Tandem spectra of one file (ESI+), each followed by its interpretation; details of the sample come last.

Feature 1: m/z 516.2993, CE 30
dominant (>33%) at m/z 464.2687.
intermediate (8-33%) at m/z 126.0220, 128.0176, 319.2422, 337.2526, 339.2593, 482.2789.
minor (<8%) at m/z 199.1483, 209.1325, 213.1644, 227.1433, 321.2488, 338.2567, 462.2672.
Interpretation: Taurocholic acid, CC(CCC(=O)NCCS(=O)(=O)O)C1CCC2C3C(O)CC4CC(O)CCC4(C)C3CC(O)C12C or a close isomer (C26H45NO7S, [M+H]+). Class: Steroids and steroid derivatives. (p = 0.91). RT = 3.7 min.
Peaks:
- 126.0220 = C2H8NO3S+
- 199.1483 = C15H19+
- 209.1325 = C16H17+
- 227.1433 = C16H19O+
- 319.2422 = C24H31+ (loss of C2H15NO7S)
- 337.2526 = C24H33O+ (loss of C2H13NO6S)
- 462.2672 = C26H40NO4S+ (loss of 3 H2O)
- 464.2687 = C22H42NO7S+ (loss of C4H4)
Ranked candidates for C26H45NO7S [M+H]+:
- Taurocholic acid, CC(CCC(=O)NCCS(=O)(=O)O)C1CCC2C3C(O)CC4CC(O)CCC4(C)C3CC(O)C12C, p=22%
- CC(CCC(=O)NCCS(=O)(=O)O)C1CCC2C3(O)CCC4CC(O)CCC4(C)C3CC(O)C12C, p=12%
- CC(CCC(=O)NCCS(=O)(=O)O)C1C(O)CC2C3C(O)CC4CC(O)CCC4(C)C3CCC21C, p=3%
- none of these, p=63%

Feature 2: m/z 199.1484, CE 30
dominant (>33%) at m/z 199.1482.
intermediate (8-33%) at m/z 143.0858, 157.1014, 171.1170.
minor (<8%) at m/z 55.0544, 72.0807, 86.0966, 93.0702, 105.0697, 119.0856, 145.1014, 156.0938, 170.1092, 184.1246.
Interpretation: Ion formula C15H19+; adduct and structure open. (p = 1.00). RT = 3.6 min.
Peaks:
- 55.0544 = C4H7+ (loss of C11H12)
- 93.0702 = C7H9+ (loss of C8H10)
- 105.0697 = C8H9+ (loss of C7H10)
- 119.0856 = C9H11+ (loss of C6H8)
- 143.0858 = C11H11+ (loss of C4H8)
- 145.1014 = C11H13+ (loss of C4H6)
- 157.1014 = C12H13+ (loss of C3H6)
- 171.1170 = C13H15+ (loss of C2H4)
- 184.1246 = C14H16+•
- 199.1482 = C15H19+ (precursor)

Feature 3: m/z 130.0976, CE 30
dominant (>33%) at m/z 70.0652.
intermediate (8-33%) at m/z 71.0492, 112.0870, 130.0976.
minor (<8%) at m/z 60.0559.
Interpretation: Ion C5H12N3O+, likely [M+H]+ of C5H11N3O; structure open. (p = 0.88). RT = 3.7 min.
Peaks:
- 70.0652 = C4H8N+ (loss of CH4N2O)
- 71.0492 = C4H7O+ (loss of CH5N3)
- 112.0870 = C5H10N3+ (loss of H2O)
- 130.0976 = C5H12N3O+ (precursor)
Ranked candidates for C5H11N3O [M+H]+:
- 4-guanidinobutanal, N=C(N)NCCCC=O, p=21%
- 2-hydroxypyrrolidine-1-carboximidamide, N=C(N)N1CCCC1O, p=15%
- none of these, p=64%

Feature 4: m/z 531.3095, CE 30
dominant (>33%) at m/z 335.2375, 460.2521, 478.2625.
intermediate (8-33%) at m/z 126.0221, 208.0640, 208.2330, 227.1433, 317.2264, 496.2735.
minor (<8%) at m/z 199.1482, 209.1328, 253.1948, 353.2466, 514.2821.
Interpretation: Ion C26H47N2O7S+, likely [M+NH4]+ of C26H43NO7S; structure open. Class: Steroids and steroid derivatives. (p = 0.97). RT = 3.6 min.
Peaks:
- 126.0221 = C2H8NO3S+
- 199.1482 = C15H19+
- 208.0640 = C7H14NO4S+
- 227.1433 = C16H19O+
- 253.1948 = C19H25+
- 353.2466 = C16H37N2O4S+ (loss of C10H10O3)
- 460.2521 = C26H38NO4S+ (loss of H9NO3)
- 478.2625 = C26H40NO5S+ (loss of 2 H2O + NH3)
- 496.2735 = C26H42NO6S+ (loss of H2O + NH3)
Ranked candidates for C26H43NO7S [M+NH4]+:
- 7-oxo-taurodeoxycholate, CC(CCC(=O)NCCS(=O)(=O)O)C1CCC2C3C(=O)CC4CC(O)CCC4(C)C3CC(O)C12C, p=44%
- none of these, p=56%

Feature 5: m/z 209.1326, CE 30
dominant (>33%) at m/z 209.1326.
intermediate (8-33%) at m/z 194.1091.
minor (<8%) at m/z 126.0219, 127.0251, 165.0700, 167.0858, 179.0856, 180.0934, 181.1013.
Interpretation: Ion formula C16H17+; adduct and structure open. (p = 0.99). RT = 3.6 min.
Peaks:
- 165.0700 = C13H9+ (loss of C3H8)
- 167.0858 = C13H11+ (loss of C3H6)
- 179.0856 = C14H11+ (loss of C2H6)
- 180.0934 = C14H12+•
- 181.1013 = C14H13+ (loss of C2H4)
- 194.1091 = C15H14+•
- 209.1326 = C16H17+ (precursor)

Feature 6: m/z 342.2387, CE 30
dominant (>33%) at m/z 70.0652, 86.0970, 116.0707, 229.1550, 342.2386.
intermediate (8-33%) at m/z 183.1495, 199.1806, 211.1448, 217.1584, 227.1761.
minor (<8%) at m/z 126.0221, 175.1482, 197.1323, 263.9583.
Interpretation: Formula C17H31N3O4, ion [M+H]+. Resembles diprotin A (CCC(C)C(N)C(=O)N1CCCC1C(=O)NC(C(=O)O)C(C)CC) but not peak for peak; possibly an isomer. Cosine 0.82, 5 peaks. RT = 3.7 min.
Peaks:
- 70.0652 = C4H8N+
- 86.0970 = C5H12N+
- 183.1495 = C10H19N2O+ (loss of C7H13NO3)
- 211.1448 = C11H19N2O2+ (loss of C6H13NO2)
- 229.1550 = C11H21N2O3+ (loss of C6H11NO)
- 342.2386 = C17H32N3O4+ (precursor)

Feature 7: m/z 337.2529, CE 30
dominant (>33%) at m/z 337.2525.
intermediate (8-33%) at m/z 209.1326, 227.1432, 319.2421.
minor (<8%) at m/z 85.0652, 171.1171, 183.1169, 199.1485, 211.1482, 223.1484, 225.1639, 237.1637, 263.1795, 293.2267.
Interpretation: Tentative composition C24H33O+. (p = 0.84). RT = 3.7 min.
Peaks:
- 85.0652 = C5H9O+
- 171.1171 = C13H15+ (loss of C11H18O)
- 183.1169 = C14H15+ (loss of C10H18O)
- 199.1485 = C15H19+ (loss of C9H14O)
- 209.1326 = C16H17+ (loss of C8H16O)
- 211.1482 = C16H19+ (loss of C8H14O)
- 223.1484 = C17H19+ (loss of C7H14O)
- 225.1639 = C17H21+ (loss of C7H12O)
- 227.1432 = C16H19O+ (loss of C8H14)
- 237.1637 = C18H21+ (loss of C6H12O)
- 263.1795 = C20H23+ (loss of C4H10O)
- 293.2267 = C22H29+ (loss of C2H4O)
- 319.2421 = C24H31+ (loss of H2O)
- 337.2525 = C24H33O+ (precursor)

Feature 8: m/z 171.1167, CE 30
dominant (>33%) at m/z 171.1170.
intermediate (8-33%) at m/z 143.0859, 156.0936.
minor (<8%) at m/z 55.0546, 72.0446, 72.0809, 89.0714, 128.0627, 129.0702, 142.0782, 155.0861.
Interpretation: Ion formula C13H15+; adduct and structure open. (p = 0.98). RT = 3.6 min.
Peaks:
- 128.0627 = C10H8+•
- 129.0702 = C10H9+ (loss of C3H6)
- 143.0859 = C11H11+ (loss of C2H4)
- 155.0861 = C12H11+ (loss of CH4)
- 156.0936 = C12H12+•
- 171.1170 = C13H15+ (precursor)

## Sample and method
Acquired on: Thermo Q Exactive HF hybrid Orbitrap
Preparation in this study: Intestinal content lysed in acetonitrile/methanol/ammonium bicarbonate, protein precipitated with methanol, MTBE liquid-liquid extraction, hydrophilic phase analysed by HILIC ( XBridge BEH Amide) on Q Exactive HF, positive mode.
Run type: pooled QC
Sample: material: Feces; chromatography: HILIC; XBridge BEH Amide (100 x 2.1mm,2.5um)
Project: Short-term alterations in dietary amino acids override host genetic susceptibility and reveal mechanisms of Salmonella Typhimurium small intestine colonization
